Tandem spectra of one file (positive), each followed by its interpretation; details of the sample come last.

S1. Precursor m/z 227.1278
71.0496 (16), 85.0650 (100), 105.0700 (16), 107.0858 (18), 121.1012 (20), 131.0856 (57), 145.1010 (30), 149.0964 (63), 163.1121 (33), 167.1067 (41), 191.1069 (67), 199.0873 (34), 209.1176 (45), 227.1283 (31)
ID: [M+H]+ of C12H18O4. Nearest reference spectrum 12-hydroxyjasmonic acid, O=C(O)CC1CCC(=O)C1CC=CCCO; the fit is partial, so an isomer is as likely. Belongs to Fatty Acyls. RT = 2.5 min.
Peak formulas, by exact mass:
- 227.1283 precursor
- 209.1176 C12H17O3+
- 191.1069 C12H15O2+
- 167.1067 C10H15O2+
- 163.1121 C11H15O+
- 149.0964 C10H13O+
- 145.1010 C11H13+
- 131.0856 C10H11+
- 105.0700 C8H9+
- 85.0650 C5H9O+
- 71.0496 C4H7O+

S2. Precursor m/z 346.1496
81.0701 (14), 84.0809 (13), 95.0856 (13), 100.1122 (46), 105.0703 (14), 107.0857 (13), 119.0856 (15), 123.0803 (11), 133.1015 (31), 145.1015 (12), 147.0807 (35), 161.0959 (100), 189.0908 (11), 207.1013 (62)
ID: The ion is C15H24NO8+. RT = 3.5 min.
Peak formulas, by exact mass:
- 207.1013 C12H15O3+
- 189.0908 C12H13O2+
- 161.0959 C11H13O+
- 147.0807 C10H11O+
- 145.1015 C11H13+
- 133.1015 C10H13+
- 123.0803 C8H11O+
- 119.0856 C9H11+
- 107.0857 C8H11+
- 105.0703 C8H9+
- 95.0856 C7H11+
- 81.0701 C6H9+

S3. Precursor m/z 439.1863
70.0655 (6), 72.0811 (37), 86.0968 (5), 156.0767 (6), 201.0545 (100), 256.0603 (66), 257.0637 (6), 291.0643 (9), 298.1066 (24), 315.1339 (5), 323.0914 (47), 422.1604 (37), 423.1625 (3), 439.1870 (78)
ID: Tentative composition C24H27N2O6+. RT = 2.9 min.
Peak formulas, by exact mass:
- 439.1870 precursor
- 422.1604 C24H24NO6+
- 323.0914 C19H15O5+
- 315.1339 C17H19N2O4+
- 298.1066 C17H16NO4+
- 291.0643 C18H11O4+
- 256.0603 C14H10NO4+
- 201.0545 C12H9O3+
- 86.0968 C5H12N+
- 72.0811 C4H10N+
- 70.0655 C4H8N+

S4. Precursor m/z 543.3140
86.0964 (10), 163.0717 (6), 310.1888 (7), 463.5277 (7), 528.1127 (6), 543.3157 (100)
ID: Not annotated. RT = 3.8 min

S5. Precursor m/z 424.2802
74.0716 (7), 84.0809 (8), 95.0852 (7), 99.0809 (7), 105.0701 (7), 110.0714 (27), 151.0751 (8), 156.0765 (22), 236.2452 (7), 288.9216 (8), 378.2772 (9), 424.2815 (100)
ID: Likely formula C22H37N3O5 ([M+H]+, ion C22H38N3O5+). Class: Carboxylic acids and derivatives. RT = 3.6 min.
Ranked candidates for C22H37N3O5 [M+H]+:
- O=C(O)CCCCCCCCCCCCCCC(=O)NC(Cc1cnc[nH]1)C(=O)O (in silico), p=20%
- other, p=80%
Peak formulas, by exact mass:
- 424.2815 precursor
- 378.2772 C21H36N3O3+
- 156.0765 C6H10N3O2+
- 151.0751 C9H11O2+
- 110.0714 C5H8N3+
- 105.0701 C8H9+
- 99.0809 C6H11O+
- 95.0852 C7H11+
- 84.0809 C5H10N+

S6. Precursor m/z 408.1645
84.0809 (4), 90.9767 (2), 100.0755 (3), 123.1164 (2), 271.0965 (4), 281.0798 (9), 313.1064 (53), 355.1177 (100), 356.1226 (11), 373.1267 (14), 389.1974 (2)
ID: Likely formula C20H22O8 ([M+NH4]+, ion C20H26NO8+). RT = 3.6 min.
Ranked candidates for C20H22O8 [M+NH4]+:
- COc1cc(CCC(=O)O)cc(-c2cc(CCC(=O)O)cc(OC)c2O)c1O, p=19%
- other, p=81%
Peak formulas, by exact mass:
- 373.1267 C20H21O7+
- 355.1177 C20H19O6+
- 313.1064 C18H17O5+
- 281.0798 C17H13O4+
- 271.0965 C16H15O4+

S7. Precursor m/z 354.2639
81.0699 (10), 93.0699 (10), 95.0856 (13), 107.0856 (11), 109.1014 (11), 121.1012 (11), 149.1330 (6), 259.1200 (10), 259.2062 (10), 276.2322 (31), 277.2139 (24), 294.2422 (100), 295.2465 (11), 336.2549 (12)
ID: The ion is C20H36NO4+. RT = 4.2 min.
Peak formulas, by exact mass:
- 336.2549 C20H34NO3+
- 294.2422 C18H32NO2+
- 276.2322 C18H30NO+
- 259.2062 C18H27O+
- 149.1330 C11H17+
- 121.1012 C9H13+
- 109.1014 C8H13+
- 107.0856 C8H11+
- 95.0856 C7H11+
- 93.0699 C7H9+
- 81.0699 C6H9+

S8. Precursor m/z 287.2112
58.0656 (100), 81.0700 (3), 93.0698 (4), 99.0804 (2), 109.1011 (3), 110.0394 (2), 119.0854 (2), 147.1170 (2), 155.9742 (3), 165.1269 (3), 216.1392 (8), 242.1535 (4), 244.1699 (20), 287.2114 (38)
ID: Best formula C18H26N2O as [M+H]+; not identified further. RT = 4.1 min.
Peak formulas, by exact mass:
- 287.2114 precursor
- 244.1699 C16H22NO+
- 216.1392 C14H18NO+
- 58.0656 C3H8N+

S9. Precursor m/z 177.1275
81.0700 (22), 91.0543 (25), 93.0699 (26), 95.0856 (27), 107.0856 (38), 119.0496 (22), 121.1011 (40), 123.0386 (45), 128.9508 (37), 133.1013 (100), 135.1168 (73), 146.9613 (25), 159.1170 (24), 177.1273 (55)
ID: The ion is C12H17O+. RT = 2.7 min.
Peak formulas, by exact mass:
- 177.1273 precursor
- 159.1170 C12H15+
- 135.1168 C10H15+
- 133.1013 C10H13+
- 121.1011 C9H13+
- 119.0496 C8H7O+
- 107.0856 C8H11+
- 95.0856 C7H11+
- 93.0699 C7H9+
- 91.0543 C7H7+
- 81.0700 C6H9+

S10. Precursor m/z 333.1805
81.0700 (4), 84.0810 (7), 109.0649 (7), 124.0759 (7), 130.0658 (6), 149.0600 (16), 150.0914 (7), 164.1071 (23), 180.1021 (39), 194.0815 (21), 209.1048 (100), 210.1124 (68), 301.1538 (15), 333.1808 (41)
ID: Tentative composition C18H25N2O4+. RT = 3.4 min.
Peak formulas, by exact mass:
- 333.1808 precursor
- 301.1538 C17H21N2O3+
- 210.1124 C11H16NO3+
- 209.1048 C11H15NO3+•
- 194.0815 C10H12NO3+
- 180.1021 C10H14NO2+
- 164.1071 C10H14NO+
- 150.0914 C9H12NO+
- 149.0600 C9H9O2+
- 130.0658 C9H8N+
- 124.0759 C7H10NO+
- 109.0649 C7H9O+
- 84.0810 C5H10N+

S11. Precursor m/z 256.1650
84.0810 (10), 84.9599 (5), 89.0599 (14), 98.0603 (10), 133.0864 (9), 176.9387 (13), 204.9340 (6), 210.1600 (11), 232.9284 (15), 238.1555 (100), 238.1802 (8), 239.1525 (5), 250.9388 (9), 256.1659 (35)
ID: Likely formula C12H21N3O3 ([M+H]+, ion C12H22N3O3+). RT = 2.5 min.
Peak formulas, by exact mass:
- 256.1659 precursor
- 238.1555 C12H20N3O2+
- 210.1600 C11H20N3O+
- 98.0603 C5H8NO+
- 84.0810 C5H10N+

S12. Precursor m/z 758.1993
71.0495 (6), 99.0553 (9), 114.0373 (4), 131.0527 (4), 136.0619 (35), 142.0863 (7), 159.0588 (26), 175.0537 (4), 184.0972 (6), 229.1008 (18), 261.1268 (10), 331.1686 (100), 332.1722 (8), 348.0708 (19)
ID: The ion is C25H42N7O14P2S+. Class: Fatty Acyls. RT = 2.6 min.
Peak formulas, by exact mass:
- 159.0588 C6H11N2OS+
- 142.0863 C7H12NO2+
- 136.0619 C5H6N5+
- 99.0553 C4H7N2O+
- 71.0495 C4H7O+

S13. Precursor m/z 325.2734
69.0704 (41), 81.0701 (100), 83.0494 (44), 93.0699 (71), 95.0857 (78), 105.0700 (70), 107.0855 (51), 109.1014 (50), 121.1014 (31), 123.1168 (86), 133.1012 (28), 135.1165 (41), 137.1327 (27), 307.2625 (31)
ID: The ion is C20H37O3+. RT = 3.7 min.
Peak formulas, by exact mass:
- 307.2625 C20H35O2+
- 137.1327 C10H17+
- 135.1165 C10H15+
- 133.1012 C10H13+
- 123.1168 C9H15+
- 121.1014 C9H13+
- 109.1014 C8H13+
- 107.0855 C8H11+
- 105.0700 C8H9+
- 95.0857 C7H11+
- 93.0699 C7H9+
- 83.0494 C5H7O+
- 81.0701 C6H9+
- 69.0704 C5H9+

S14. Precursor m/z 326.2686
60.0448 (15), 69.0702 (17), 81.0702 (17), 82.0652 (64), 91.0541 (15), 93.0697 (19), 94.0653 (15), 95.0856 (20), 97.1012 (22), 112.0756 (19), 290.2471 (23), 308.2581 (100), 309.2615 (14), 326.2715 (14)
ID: The ion is C19H36NO3+. RT = 3.9 min.
Peak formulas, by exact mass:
- 326.2715 precursor
- 308.2581 C19H34NO2+
- 290.2471 C19H32NO+
- 112.0756 C6H10NO+
- 97.1012 C7H13+
- 95.0856 C7H11+
- 94.0653 C6H8N+
- 93.0697 C7H9+
- 91.0541 C7H7+
- 82.0652 C5H8N+
- 81.0702 C6H9+
- 69.0702 C5H9+
- 60.0448 C2H6NO+

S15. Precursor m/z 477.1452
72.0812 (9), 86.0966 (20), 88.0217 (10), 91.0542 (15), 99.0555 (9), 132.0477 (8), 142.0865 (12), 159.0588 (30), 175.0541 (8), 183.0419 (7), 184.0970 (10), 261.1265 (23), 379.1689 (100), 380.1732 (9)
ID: Likely formula C19H29N2O8PS ([M+H]+, ion C19H30N2O8PS+). Class: Carboxylic acids and derivatives. RT = 3.4 min.
Ranked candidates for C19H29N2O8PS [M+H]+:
- CC(C)(COP(=O)(O)O)C(O)C(=O)NCCC(=O)NCCSC(=O)Cc1ccccc1 (in silico), p=22%
- other, p=78%
Peak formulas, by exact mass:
- 379.1689 C19H27N2O4S+
- 184.0970 C9H14NO3+
- 183.0419 C5H12O5P+
- 159.0588 C6H11N2OS+
- 142.0865 C7H12NO2+
- 132.0477 C5H10NOS+
- 99.0555 C4H7N2O+
- 91.0542 C7H7+
- 88.0217 C3H6NS+
- 86.0966 C5H12N+
- 72.0812 C4H10N+

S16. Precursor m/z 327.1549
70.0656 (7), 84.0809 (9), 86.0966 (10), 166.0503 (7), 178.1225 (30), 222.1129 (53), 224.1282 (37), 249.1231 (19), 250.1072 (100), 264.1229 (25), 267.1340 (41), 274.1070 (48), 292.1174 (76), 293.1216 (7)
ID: Tentative composition C15H23N2O6+. RT = 2.8 min.
Peak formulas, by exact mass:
- 292.1174 C15H18NO5+
- 274.1070 C15H16NO4+
- 267.1340 C13H19N2O4+
- 264.1229 C14H18NO4+
- 250.1072 C13H16NO4+
- 249.1231 C13H17N2O3+
- 224.1282 C12H18NO3+
- 222.1129 C12H16NO3+
- 178.1225 C11H16NO+
- 166.0503 C8H8NO3+
- 86.0966 C5H12N+
- 84.0809 C5H10N+
- 70.0656 C4H8N+

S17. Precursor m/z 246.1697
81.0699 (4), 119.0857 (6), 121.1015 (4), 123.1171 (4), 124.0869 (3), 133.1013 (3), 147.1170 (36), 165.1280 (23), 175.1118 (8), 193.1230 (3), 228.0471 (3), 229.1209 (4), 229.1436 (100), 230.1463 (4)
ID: The ion is C12H24NO4+. Class: Fatty Acyls. RT = 4.0 min.
Peak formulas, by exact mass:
- 229.1436 C12H21O4+
- 175.1118 C12H15O+
- 165.1280 C11H17O+
- 147.1170 C11H15+
- 123.1171 C9H15+
- 121.1015 C9H13+
- 119.0857 C9H11+
- 81.0699 C6H9+

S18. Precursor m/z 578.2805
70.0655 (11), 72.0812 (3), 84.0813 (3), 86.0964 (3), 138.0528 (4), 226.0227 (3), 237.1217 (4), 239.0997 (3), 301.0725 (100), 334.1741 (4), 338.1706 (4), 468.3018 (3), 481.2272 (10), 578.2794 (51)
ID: Likely formula C25H41N5O9 ([M+Na]+, ion C25H41N5NaO9+). Class: Polypeptides. Another ion of the same compound would help confirm this. RT = 2.3 min.
Peak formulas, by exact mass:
- 578.2794 precursor
- 334.1741 C15H25N3NaO4+
- 70.0655 C4H8N+

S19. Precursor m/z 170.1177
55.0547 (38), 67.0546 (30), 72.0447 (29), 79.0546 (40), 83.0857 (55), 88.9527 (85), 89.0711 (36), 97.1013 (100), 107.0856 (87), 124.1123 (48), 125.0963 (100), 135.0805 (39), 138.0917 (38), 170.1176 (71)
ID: The ion is C9H16NO2+. RT = 2.5 min.
Peak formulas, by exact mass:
- 170.1176 precursor
- 138.0917 C8H12NO+
- 135.0805 C9H11O+
- 125.0963 C8H13O+
- 124.1123 C8H14N+
- 107.0856 C8H11+
- 97.1013 C7H13+
- 83.0857 C6H11+
- 79.0546 C6H7+
- 72.0447 C3H6NO+
- 67.0546 C5H7+
- 55.0547 C4H7+

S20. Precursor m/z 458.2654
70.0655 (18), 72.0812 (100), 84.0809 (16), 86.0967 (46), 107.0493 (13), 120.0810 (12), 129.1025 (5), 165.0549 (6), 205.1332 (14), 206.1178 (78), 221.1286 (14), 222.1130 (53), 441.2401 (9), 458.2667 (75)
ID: Likely formula C25H35N3O5 ([M+H]+, ion C25H36N3O5+). RT = 2.6 min.
Peak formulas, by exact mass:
- 458.2667 precursor
- 441.2401 C25H33N2O5+
- 222.1130 C12H16NO3+
- 221.1286 C12H17N2O2+
- 206.1178 C12H16NO2+
- 205.1332 C12H17N2O+
- 165.0549 C9H9O3+
- 129.1025 C6H13N2O+
- 120.0810 C8H10N+
- 107.0493 C7H7O+
- 86.0967 C5H12N+
- 84.0809 C5H10N+
- 72.0812 C4H10N+
- 70.0655 C4H8N+

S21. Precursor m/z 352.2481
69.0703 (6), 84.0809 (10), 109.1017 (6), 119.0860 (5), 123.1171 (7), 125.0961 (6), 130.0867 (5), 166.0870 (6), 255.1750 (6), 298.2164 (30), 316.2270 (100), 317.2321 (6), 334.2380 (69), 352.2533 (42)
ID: Likely formula C20H33NO4 ([M+H]+, ion C20H34NO4+). RT = 3.6 min.
Peak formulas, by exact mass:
- 334.2380 C20H32NO3+
- 316.2270 C20H30NO2+
- 298.2164 C20H28NO+
- 255.1750 C18H23O+
- 166.0870 C9H12NO2+
- 130.0867 C6H12NO2+
- 125.0961 C8H13O+
- 123.1171 C9H15+
- 119.0860 C9H11+
- 109.1017 C8H13+
- 84.0809 C5H10N+
- 69.0703 C5H9+

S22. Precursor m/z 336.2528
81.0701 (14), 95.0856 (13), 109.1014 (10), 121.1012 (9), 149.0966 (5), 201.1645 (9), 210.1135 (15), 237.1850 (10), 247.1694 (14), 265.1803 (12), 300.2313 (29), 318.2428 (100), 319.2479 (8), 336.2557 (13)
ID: The ion is C20H34NO3+. RT = 3.7 min.
Peak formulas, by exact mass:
- 336.2557 precursor
- 318.2428 C20H32NO2+
- 300.2313 C20H30NO+
- 265.1803 C16H25O3+
- 247.1694 C16H23O2+
- 237.1850 C15H25O2+
- 210.1135 C11H16NO3+
- 201.1645 C15H21+
- 149.0966 C10H13O+
- 121.1012 C9H13+
- 109.1014 C8H13+
- 95.0856 C7H11+
- 81.0701 C6H9+

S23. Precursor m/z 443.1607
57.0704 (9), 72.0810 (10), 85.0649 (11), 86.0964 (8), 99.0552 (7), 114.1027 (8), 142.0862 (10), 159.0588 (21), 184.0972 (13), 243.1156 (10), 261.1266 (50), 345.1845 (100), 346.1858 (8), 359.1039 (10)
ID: Likely formula C16H31N2O8PS ([M+H]+, ion C16H32N2O8PS+). Class: Carboxylic acids and derivatives. RT = 3.2 min.
Peak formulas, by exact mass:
- 359.1039 C11H24N2O7PS+
- 345.1845 C16H29N2O4S+
- 261.1266 C11H21N2O3S+
- 184.0972 C9H14NO3+
- 159.0588 C6H11N2OS+
- 142.0862 C7H12NO2+
- 99.0552 C4H7N2O+
- 86.0964 C5H12N+
- 85.0649 C5H9O+
- 72.0810 C4H10N+
- 57.0704 C4H9+

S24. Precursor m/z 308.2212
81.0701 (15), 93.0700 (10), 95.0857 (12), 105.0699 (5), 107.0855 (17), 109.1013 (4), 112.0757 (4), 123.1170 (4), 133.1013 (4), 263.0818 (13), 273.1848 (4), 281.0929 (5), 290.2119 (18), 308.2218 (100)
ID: The ion is C18H30NO3+. RT = 3.9 min.
Peak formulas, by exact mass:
- 308.2218 precursor
- 290.2119 C18H28NO2+
- 273.1848 C18H25O2+
- 133.1013 C10H13+
- 123.1170 C9H15+
- 112.0757 C6H10NO+
- 109.1013 C8H13+
- 107.0855 C8H11+
- 105.0699 C8H9+
- 95.0857 C7H11+
- 93.0700 C7H9+
- 81.0701 C6H9+

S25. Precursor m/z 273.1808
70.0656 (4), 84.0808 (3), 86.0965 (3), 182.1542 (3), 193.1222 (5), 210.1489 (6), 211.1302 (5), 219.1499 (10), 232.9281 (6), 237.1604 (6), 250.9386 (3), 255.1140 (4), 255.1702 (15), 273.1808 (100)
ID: Likely formula C13H24N2O4 ([M+H]+, ion C13H25N2O4+). RT = 2.4 min.
Peak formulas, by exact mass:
- 273.1808 precursor
- 255.1702 C13H23N2O3+
- 237.1604 C13H21N2O2+
- 219.1499 C13H19N2O+
- 210.1489 C12H20NO2+
- 193.1222 C12H17O2+
- 182.1542 C11H20NO+
- 86.0965 C5H12N+
- 84.0808 C5H10N+
- 70.0656 C4H8N+

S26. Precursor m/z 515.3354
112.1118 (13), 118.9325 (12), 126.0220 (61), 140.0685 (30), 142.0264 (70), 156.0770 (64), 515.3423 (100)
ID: Unknown. RT = 4.1 min

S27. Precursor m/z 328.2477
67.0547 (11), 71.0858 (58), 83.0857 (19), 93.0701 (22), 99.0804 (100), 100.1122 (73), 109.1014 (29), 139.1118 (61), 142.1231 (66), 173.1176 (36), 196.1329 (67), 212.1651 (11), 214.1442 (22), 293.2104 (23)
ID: The ion is C18H34NO4+. RT = 4.0 min.
Peak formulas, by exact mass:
- 293.2104 C18H29O3+
- 214.1442 C11H20NO3+
- 212.1651 C12H22NO2+
- 196.1329 C11H18NO2+
- 173.1176 C9H17O3+
- 142.1231 C8H16NO+
- 139.1118 C9H15O+
- 109.1014 C8H13+
- 100.1122 C6H14N+
- 99.0804 C6H11O+
- 93.0701 C7H9+
- 83.0857 C6H11+
- 71.0858 C5H11+
- 67.0547 C5H7+

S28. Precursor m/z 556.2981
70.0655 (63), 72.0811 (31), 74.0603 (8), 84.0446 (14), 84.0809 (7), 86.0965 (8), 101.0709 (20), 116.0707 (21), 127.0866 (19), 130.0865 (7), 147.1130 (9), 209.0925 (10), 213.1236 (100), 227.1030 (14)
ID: Likely formula C25H41N5O9 ([M+H]+, ion C25H42N5O9+). Class: Polypeptides. RT = 2.3 min.
Ranked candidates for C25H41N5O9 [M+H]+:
- CC(=O)NC(C(=O)NC(C(=O)NC(C(=O)N1CCCC1C(=O)N1CCCC1C(=O)O)C(C)C)C(C)O)C(C)O (in silico), p=20%
- other, p=80%
Peak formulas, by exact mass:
- 227.1030 C10H15N2O4+
- 213.1236 C10H17N2O3+
- 209.0925 C10H13N2O3+
- 147.1130 C6H15N2O2+
- 130.0865 C6H12NO2+
- 127.0866 C6H11N2O+
- 116.0707 C5H10NO2+
- 101.0709 C4H9N2O+
- 86.0965 C5H12N+
- 84.0809 C5H10N+
- 84.0446 C4H6NO+
- 74.0603 C3H8NO+
- 72.0811 C4H10N+
- 70.0655 C4H8N+

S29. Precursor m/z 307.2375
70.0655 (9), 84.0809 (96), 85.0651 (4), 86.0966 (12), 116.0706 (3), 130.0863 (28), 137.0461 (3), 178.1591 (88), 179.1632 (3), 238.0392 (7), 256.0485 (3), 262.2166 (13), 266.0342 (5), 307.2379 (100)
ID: The ion is C18H31N2O2+. Class: Carboxylic acids and derivatives. RT = 2.5 min.
Peak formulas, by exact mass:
- 307.2379 precursor
- 262.2166 C17H28NO+
- 178.1591 C12H20N+
- 130.0863 C6H12NO2+
- 86.0966 C5H12N+
- 85.0651 C5H9O+
- 84.0809 C5H10N+
- 70.0655 C4H8N+

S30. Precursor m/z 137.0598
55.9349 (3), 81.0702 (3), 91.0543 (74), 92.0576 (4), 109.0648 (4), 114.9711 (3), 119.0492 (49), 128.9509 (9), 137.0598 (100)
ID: The ion is C8H9O2+. Possibly formed in the source. RT = 2.5 min.
Peak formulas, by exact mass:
- 137.0598 precursor
- 119.0492 C8H7O+
- 109.0648 C7H9O+
- 91.0543 C7H7+
